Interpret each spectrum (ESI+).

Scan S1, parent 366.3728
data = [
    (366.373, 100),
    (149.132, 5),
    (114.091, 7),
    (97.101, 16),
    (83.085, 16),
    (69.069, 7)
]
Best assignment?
The ion is C24H48NO+. Eluted at 20.4 min.
Chance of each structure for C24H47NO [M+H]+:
- 1-dodecyl-azacyclotridecan-2-one, CCCCCCCCCCCCN1CCCCCCCCCCCC1=O 16%
- not listed 84%

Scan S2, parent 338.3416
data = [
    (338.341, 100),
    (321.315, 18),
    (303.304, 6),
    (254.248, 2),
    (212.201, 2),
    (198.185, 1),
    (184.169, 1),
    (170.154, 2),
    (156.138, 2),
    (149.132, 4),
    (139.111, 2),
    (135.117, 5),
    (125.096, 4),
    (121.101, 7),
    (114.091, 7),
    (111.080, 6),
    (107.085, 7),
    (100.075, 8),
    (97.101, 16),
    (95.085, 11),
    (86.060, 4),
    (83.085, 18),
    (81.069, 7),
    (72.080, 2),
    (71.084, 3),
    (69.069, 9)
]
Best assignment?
Peaks explained: 321.315 C22H41O+, 97.101 C7H13+, 83.085 C6H11+. C22H43NO, [M+H]+: FA 22:1 amide or an isomer (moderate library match). Eluted at 20.6 min.

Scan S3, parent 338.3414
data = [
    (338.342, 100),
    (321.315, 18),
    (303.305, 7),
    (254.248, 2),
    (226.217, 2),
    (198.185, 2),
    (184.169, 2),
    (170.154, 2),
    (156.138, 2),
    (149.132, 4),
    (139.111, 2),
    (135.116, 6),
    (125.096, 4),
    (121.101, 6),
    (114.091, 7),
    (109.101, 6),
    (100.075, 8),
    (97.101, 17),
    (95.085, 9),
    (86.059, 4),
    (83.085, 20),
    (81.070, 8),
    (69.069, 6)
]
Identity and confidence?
Level 3: C22H43NO | [M+H]+ | FA 22:1 amide or isomer. Eluted at 20.6 min.

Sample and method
Species: Montastraea cavernosa
Mass spectrometer: impact II
Preparation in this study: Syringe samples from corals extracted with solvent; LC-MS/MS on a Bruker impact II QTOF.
Sample metadata: material: coral syringe sample; treatment: control paste
Title: Broward County SCTLD Diseased, Recovered, Healthy Corals, Cultured Symbiodiniaceae
Keywords: Stony Coral Tissue Loss Disease, Montastraea cavernosa, Cultured Symbiodiniaceae, Field Corals, Corals, Broward County
